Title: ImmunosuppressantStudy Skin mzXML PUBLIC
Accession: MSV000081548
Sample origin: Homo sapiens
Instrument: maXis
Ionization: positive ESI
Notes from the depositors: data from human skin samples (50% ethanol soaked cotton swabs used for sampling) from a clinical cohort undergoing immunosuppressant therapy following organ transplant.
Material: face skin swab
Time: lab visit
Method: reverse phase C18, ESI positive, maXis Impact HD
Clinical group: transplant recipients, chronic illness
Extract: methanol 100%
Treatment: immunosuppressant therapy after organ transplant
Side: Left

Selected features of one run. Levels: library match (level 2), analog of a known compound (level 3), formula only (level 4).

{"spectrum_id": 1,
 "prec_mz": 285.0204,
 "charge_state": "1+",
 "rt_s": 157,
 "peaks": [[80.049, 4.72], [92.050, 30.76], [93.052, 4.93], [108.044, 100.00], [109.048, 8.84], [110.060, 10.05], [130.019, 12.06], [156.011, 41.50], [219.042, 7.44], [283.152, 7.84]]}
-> C10H9ClN4O2S, [M+H]+: Sulfachloropyridazine or an isomer (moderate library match). Nc1ccc(S(=O)(=O)Nc2ccc(Cl)nn2)cc1

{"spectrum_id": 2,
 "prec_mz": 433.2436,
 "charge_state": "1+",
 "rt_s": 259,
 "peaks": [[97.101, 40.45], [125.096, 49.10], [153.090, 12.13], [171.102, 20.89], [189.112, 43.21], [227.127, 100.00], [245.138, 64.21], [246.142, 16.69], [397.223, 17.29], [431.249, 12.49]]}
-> Ion formula probably C21H37O9+.

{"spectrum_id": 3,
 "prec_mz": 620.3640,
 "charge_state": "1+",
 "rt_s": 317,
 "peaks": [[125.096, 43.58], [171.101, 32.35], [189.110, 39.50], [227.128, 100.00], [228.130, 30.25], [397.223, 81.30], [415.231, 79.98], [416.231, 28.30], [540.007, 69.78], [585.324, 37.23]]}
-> Main product ions: 585.324 C30H49O11+, 415.231 C21H35O8+, 397.223 C21H33O7+, 227.128 C12H19O4+, 171.101 C9H15O3+, 125.096 C8H13O+. Ion formula C30H54NO12+; adduct and structure open.

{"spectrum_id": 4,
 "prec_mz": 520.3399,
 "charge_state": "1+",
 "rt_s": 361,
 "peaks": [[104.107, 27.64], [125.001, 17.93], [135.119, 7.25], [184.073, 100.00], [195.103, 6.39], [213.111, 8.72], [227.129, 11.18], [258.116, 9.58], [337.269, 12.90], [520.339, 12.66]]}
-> Lipid: LPC 18:2 (C26H50NO7P, [M+H]+).

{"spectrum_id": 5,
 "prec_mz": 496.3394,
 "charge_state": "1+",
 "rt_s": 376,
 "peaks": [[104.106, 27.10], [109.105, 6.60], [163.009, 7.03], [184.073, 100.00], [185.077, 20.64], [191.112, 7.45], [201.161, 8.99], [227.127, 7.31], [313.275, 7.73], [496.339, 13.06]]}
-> Fragment formulas: 184.073 C5H15NO4P+, 104.106 C5H14NO+. Lipid: LPC 16:0 (C24H50NO7P, [M+H]+). The spectrum gives chain length, not branching or attachment site.

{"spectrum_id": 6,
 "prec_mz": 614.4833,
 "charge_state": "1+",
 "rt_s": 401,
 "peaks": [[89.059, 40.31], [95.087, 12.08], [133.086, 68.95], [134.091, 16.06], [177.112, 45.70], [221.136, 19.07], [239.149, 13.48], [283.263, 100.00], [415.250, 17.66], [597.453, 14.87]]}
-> Fragments: 283.263 C18H35O2+, 177.112 C8H17O4+, 133.086 C6H13O3+. C31H68NO10+; most likely C31H64O10 as [M+NH4]+. No structure assigned.
Ranked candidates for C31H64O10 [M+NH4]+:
  CCCCCCCCCCCCCOCCOCCOCCOCCOCCOCCOCCOCCOCCO, p=0.41
  CC(C)CCCCCCCCCCOCCOCCOCCOCCOCCOCCOCCOCCOCCO, p=0.07
  none of these, p=0.52

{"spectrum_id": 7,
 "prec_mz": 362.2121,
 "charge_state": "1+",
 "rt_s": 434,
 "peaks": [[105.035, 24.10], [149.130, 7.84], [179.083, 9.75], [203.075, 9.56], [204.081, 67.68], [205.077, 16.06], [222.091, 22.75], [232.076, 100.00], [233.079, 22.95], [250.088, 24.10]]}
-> Ion formula C24H28NO2+; adduct and structure open. Another ion of the same compound would help confirm this.

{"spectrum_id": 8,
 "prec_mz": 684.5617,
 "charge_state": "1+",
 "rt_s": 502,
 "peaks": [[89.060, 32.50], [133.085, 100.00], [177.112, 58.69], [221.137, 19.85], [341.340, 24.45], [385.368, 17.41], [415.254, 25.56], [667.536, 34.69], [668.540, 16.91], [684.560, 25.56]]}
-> C36H78NO10+; most likely C36H74O10 as [M+NH4]+. No structure assigned.
Ranked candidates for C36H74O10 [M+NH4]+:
  CCCCCCCCCCCCCCCCCCOCCOCCOCCOCCOCCOCCOCCOCCOCCO, p=0.50
  none of these, p=0.50

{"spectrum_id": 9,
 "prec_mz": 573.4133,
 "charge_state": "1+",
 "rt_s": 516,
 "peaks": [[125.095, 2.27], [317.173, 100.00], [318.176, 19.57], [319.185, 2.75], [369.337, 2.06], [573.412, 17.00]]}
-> C33H58NaO6+; most likely C33H58O6 as [M+Na]+. No structure assigned.

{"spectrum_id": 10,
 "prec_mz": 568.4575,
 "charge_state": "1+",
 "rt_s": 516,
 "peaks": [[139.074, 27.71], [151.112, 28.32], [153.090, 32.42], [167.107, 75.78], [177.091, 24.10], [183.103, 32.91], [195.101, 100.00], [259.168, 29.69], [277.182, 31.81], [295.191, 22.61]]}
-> Peaks explained: 259.168 C17H23O2+, 195.101 C11H15O3+, 167.107 C10H15O2+, 153.090 C9H13O2+. Ion formula C33H62NO6+; adduct and structure open.

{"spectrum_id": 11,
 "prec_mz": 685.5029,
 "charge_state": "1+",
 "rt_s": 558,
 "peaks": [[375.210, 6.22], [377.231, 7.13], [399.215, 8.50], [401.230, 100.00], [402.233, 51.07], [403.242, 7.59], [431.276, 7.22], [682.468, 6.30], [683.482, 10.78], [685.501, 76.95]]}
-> Level 4: C39H65FN6OS | [M+H]+.
